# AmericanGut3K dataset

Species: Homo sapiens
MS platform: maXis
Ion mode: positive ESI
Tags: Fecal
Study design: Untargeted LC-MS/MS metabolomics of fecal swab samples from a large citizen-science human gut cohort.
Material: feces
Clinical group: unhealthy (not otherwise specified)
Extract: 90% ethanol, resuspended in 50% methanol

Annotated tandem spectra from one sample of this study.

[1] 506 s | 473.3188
95.0855	4
143.1095	3
249.0676	32	C13H14O3P+
250.0747	11	C13H15O3P+•
264.1664	5
305.1310	59	C17H22O3P+
306.0405	4
306.1309	8
333.0883	4
361.1925	100	C21H30O3P+
362.1894	9
363.1956	9
417.2052	5
417.2554	72	C25H38O3P+
418.2536	9
419.2600	4
471.3283	13
473.3181	100	precursor
-> Ion C29H46O3P+, likely [M+H]+ of C29H45O3P; structure open. (p = 0.92).
Candidates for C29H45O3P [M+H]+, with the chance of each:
- CC(C)(C)c1ccc(OP(C)(=O)Oc2ccc(C(C)(C)C)cc2C(C)(C)C)c(C(C)(C)C)c1 (25%)
- bis(2,4-ditert-butylphenyl) methyl phosphite, COP(Oc1ccc(C(C)(C)C)cc1C(C)(C)C)Oc1ccc(C(C)(C)C)cc1C(C)(C)C (14%)
- Cc1cc(C(C)(C)C)c(OP(O)Oc2ccc(C(C)(C)C)cc2C(C)(C)C)c(C(C)(C)C)c1 (11%)
- not listed (50%)

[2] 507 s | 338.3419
81.0690	2	C6H9+
83.0845	4	C6H11+
85.1008	3	C6H13+
95.0847	2	C7H11+
97.0657	2
97.1012	4	C7H13+
100.0756	3	C5H10NO+
111.1150	3
114.0918	5	C6H12NO+
135.1143	3
139.1482	2	C10H19+
156.1372	2	C9H18NO+
226.2155	2	C14H28NO+
282.2807	2
303.3043	5	C22H39+
321.3153	17	C22H41O+
322.3215	3
338.3422	100	precursor
-> Ion C22H44NO+, likely [M+H]+ of C22H43NO; structure open. (p = 0.97)

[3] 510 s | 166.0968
84.0445	9	C4H6NO+
124.0866	50	C6H10N3+
125.0692	12
142.9701	6
148.0833	14
149.0714	4	C8H9N2O+
151.0087	4
166.0967	100	precursor
-> Ion C8H12N3O+, likely [M+H]+ of C8H11N3O; structure open. (p = 0.98).
Candidates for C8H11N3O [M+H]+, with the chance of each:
- CC(=O)Nc1cnc(C)nc1C (in silico) (7%)
- N-(2,5-dimethylpyrimidin-4-yl)acetamide, CC(=O)Nc1nc(C)ncc1C (in silico) (7%)
- N-(4,6-dimethylpyrimidin-2-yl)acetamide, CC(=O)Nc1nc(C)cc(C)n1 (6%)
- 1-(4,6-dimethyl-1,3,5-triazin-2-yl)propan-2-one, CC(=O)Cc1nc(C)nc(C)n1 (6%)
- N-(2,6-dimethylpyrimidin-4-yl)acetamide, CC(=O)Nc1cc(C)nc(C)n1 (in silico) (3%)
- not listed (71%)

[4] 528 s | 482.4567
85.1000	5
113.0546	5
206.1183	15
224.2341	5
252.2732	22
264.0029	5
264.2696	80
265.2718	23
278.2875	9
282.2800	19	C18H36NO+
411.2725	6
434.4309	9
446.4344	19	C30H56NO+
447.4467	11
464.4453	100	C30H58NO2+
465.4509	28
466.4507	11
480.3817	9
-> Fragments are those of a ceramide. Mass fits Cer 18:1;O2/12:0, C30H59NO3, as [M+H]+. Double-bond positions are not determined.

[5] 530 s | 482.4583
194.1138	9
206.1163	5
220.1331	3
236.2380	7	C16H30N+
252.2658	4
254.2418	3
264.2687	100	C18H34N+
265.2711	15
266.2762	5
282.2788	19	C18H36NO+
283.2855	5
446.4338	7	C30H56NO+
447.4427	6
464.4460	54	C30H58NO2+
465.4517	23
466.4615	4
480.3799	4
-> Level 3: Cer 18:1;O2/12:0 | C30H59NO3 | [M+H]+.

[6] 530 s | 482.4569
236.2369	4	C16H30N+
252.2685	7	C17H34N+
264.2685	100	C18H34N+
265.2727	21
282.2805	17
283.2830	4
446.4388	9
447.4349	4
464.4460	78	C30H58NO2+
465.4472	28
466.4540	5
-> [M+H]+ of Cer 18:1;O2/12:0, C30H59NO3 (rule-based lipid annotation). Double-bond positions are not determined.

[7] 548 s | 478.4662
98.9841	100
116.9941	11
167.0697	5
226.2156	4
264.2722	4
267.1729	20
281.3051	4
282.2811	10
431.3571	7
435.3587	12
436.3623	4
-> Unassigned.

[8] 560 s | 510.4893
101.0090	19
138.0933	20
236.2379	33	C16H30N+
250.2414	15
251.2577	11
252.2688	11	C17H34N+
253.2676	23
256.2540	11
264.2682	100	C18H34N+
265.2736	17
282.2781	28	C18H36NO+
299.1353	12
492.4754	41	C32H62NO2+
493.4871	15
494.4919	14
507.3303	15
508.3967	26
508.5479	100
-> [M+H]+ of Cer 32:1;O2, C32H63NO3 (rule-based lipid annotation). Sum composition; the individual chains are not resolved.

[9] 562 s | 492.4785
75.0444	7	C3H7O2+
98.9636	7
98.9831	52
121.1005	8	C9H13+
236.2369	40	C16H30N+
252.2678	11	C17H34N+
264.2681	100	C18H34N+
265.2690	16
267.1680	12
282.2737	24
292.3000	16	C20H38N+
310.3086	12	C20H40NO+
359.2717	8
435.3625	25
453.3491	9
462.4016	9
490.4328	9
492.4775	60	precursor
-> Ion formula C32H62NO2+; adduct and structure open. (p = 0.96)

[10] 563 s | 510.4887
236.2367	21	C16H30N+
237.2381	4
252.2706	7
264.2691	64	C18H34N+
265.2719	15
282.2791	9	C18H36NO+
292.2984	18	C20H38N+
293.3030	4
310.3140	3
462.4712	4
474.4638	13	C32H60NO+
475.4695	4
492.4774	100	C32H62NO2+
493.4815	32
494.4828	7
508.5471	4
-> [M+H]+ of Cer 32:1;O2, C32H63NO3 (rule-based lipid annotation). Sum composition; the individual chains are not resolved.

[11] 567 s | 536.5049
101.0710	14
198.9149	11
224.2407	11
236.2385	50
250.2551	14
252.2714	17
262.2534	56	C18H32N+
263.2497	18
264.2672	66	C18H34N+
265.2723	21
280.2623	18	C18H34NO+
282.2784	60	C18H36NO+
283.2830	14
500.4832	35	C34H62NO+
518.4929	100	C34H64NO2+
519.4982	28
520.5056	13
534.5618	15
-> Cer 34:2;O2, C34H65NO3, [M+H]+; ceramide by its class-specific fragments.

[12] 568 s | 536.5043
101.0716	11
236.1969	6
236.2367	21	C16H30N+
252.2713	13
262.2531	49	C18H32N+
263.2592	18
264.2665	61
265.2659	18
280.2611	11
281.2895	10
282.2797	28	C18H36NO+
299.3047	6
500.4773	11
501.5058	7
518.4930	100	C34H64NO2+
519.4941	27
520.4886	8
533.3698	6
-> Cer 34:2;O2, C34H65NO3, [M+H]+; ceramide by its class-specific fragments.

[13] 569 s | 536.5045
101.0720	11
125.0722	12
236.2411	12
250.2534	13	C17H32N+
252.2694	31	C17H34N+
252.8788	11
262.2521	37	C18H32N+
263.2566	21
264.2681	100	C18H34N+
265.2732	38
266.2759	14
282.2805	61
283.2709	18
495.9132	13
500.4798	26	C34H62NO+
501.4876	11	C34H63NO+•
518.4918	54	C34H64NO2+
519.4963	51
-> [M+H]+ of Cer 34:2;O2, C34H65NO3 (rule-based lipid annotation). Only the total of carbons and double bonds is known.

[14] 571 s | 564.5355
252.2648	14
262.2520	27	C18H32N+
264.2693	32	C18H34N+
280.2639	35	C18H34NO+
282.2804	40
284.2903	9
298.2755	24
308.2935	18	C20H38NO+
309.3304	11
310.3122	39
326.3040	26	C20H40NO2+
327.3288	9
544.5099	16
546.5230	27	C36H68NO2+
550.5330	10
561.3235	18
561.3994	10
564.5352	100	precursor
-> Level 3: Cer 36:2;O2 | C36H69NO3 | [M+H]+.

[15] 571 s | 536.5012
101.0697	6
250.2512	6	C17H32N+
252.2718	6
262.2568	9
264.2673	100	C18H34N+
265.2711	27
282.2765	25
283.2816	7
292.2967	5
497.3219	4
500.4840	8	C34H62NO+
501.4964	5
518.4930	60	C34H64NO2+
519.4946	20
520.5019	4
534.4910	5
534.5606	5
536.5065	6	precursor
-> Level 3: Cer 18:1;O2/16:1 | C34H65NO3 | [M+H]+. Double-bond positions are not determined.

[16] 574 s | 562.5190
117.0878	19
158.9635	16
264.2666	55	C18H34N+
265.2676	16
282.2784	89	C18H36NO+
282.3216	18
309.3298	34
310.3128	96
311.3224	22
373.1098	13
515.3179	13
527.5034	20	C36H65NO+•
544.5061	100	C36H66NO2+
545.5219	14
559.3817	41
559.5196	40
560.3886	43
560.5120	29
-> Cer 18:1;O2/18:2, C36H67NO3, [M+H]+; ceramide by its class-specific fragments. Double-bond positions are not determined.

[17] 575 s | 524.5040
190.9013	16
208.9104	7
252.2674	13	C17H34N+
264.2685	100	C18H34N+
265.2727	32
266.2776	7
278.2870	8
282.2804	15
476.4844	8
477.4973	5
488.4770	7
506.4218	10
506.4949	98	C33H64NO2+
507.4976	31
508.5207	6
509.4032	5
522.4184	4
522.5972	14
-> Lipid: Cer 18:1;O2/15:0 (C33H65NO3, [M+H]+). Double-bond positions are not determined.

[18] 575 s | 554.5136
81.0342	5	C5H5O+
124.0910	5
169.1909	9
252.2646	16
264.2686	100	C18H34N+
265.2703	28
282.2779	19	C18H36NO+
283.2740	5
311.3257	5
314.2668	5	C18H36NO3+
506.4908	9	C33H64NO2+
518.4934	20	C34H64NO2+
519.5016	9
520.5046	6
536.5057	62	C34H66NO3+
537.5101	12
538.4899	8
538.5189	10
-> Ion C34H68NO4+, likely [M+H]+ of C34H67NO4; structure open. (p = 0.96)

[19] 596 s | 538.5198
87.0463	5
101.0709	3
117.0952	5
135.0844	4
252.2679	17	C17H34N+
264.0374	4
264.2689	100	C18H34N+
265.2696	18
281.3008	4
282.2807	33
285.0412	4
368.9707	3
479.3255	15
491.4934	4
502.4911	10
520.5101	85	C34H66NO2+
521.5097	26
522.5164	10
-> [M+H]+ of Cer 18:1;O2/16:0, C34H67NO3 (rule-based lipid annotation).

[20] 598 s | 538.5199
252.2673	14	C17H34N+
264.2692	100	C18H34N+
265.2718	16
282.2785	15	C18H36NO+
502.4910	6
520.5093	53	C34H66NO2+
521.5131	21
522.5177	4
-> Cer 18:1;O2/16:0, C34H67NO3, [M+H]+; ceramide by its class-specific fragments.

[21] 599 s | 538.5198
252.2680	7	C17H34N+
264.2690	100	C18H34N+
265.2705	18
282.2793	13	C18H36NO+
283.2831	4
502.4999	5	C34H64NO+
520.5092	52	C34H66NO2+
521.5139	17
522.5151	4
-> [M+H]+ of Cer 18:1;O2/16:0, C34H67NO3 (rule-based lipid annotation). Double-bond positions are not determined.

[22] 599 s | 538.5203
252.2682	12	C17H34N+
264.2689	97	C18H34N+
265.2723	17
282.2787	19	C18H36NO+
283.2811	4
502.4978	13	C34H64NO+
503.5042	4
520.5100	100	C34H66NO2+
521.5115	35
522.5124	7
-> Fragments are those of a ceramide. Mass fits Cer 18:1;O2/16:0, C34H67NO3, as [M+H]+.

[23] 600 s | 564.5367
158.9639	11
165.0927	7
252.2674	18	C17H34N+
264.2686	100	C18H34N+
265.2734	24
281.2924	11
282.2794	16	C18H36NO+
283.2774	12
369.3797	7
521.2551	7
546.5262	45	C36H68NO2+
547.5267	33
561.3256	51
561.3941	17
561.4999	52
562.3240	36
562.4021	8
562.5003	26
-> Head-group and chain ions give ceramide: Cer 18:1;O2/18:1, C36H69NO3, [M+H]+. Double-bond positions are not determined.

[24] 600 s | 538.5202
101.0701	4
252.2691	5	C17H34N+
264.2679	100	C18H34N+
265.2729	18
266.2801	4
282.2796	16	C18H36NO+
283.2835	7
292.2995	4
479.3228	7
502.4961	6	C34H64NO+
520.5082	61	C34H66NO2+
521.5156	15
-> [M+H]+ of Cer 18:1;O2/16:0, C34H67NO3 (rule-based lipid annotation). Double-bond positions are not determined.

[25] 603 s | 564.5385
147.0125	9
242.2939	8
252.2646	10
262.2527	11	C18H32N+
264.2686	100	C18H34N+
265.2702	13
282.2764	39
310.3166	12
528.5234	11
546.5263	75	C36H68NO2+
547.5306	17
548.5309	9
561.2623	10
561.3212	52
561.3978	9
561.5200	9
562.3342	22
562.4957	8
-> Ion C36H70NO3+, likely [M+H]+ of C36H69NO3; structure open. Likely class: Sphingolipids. (p = 0.95)
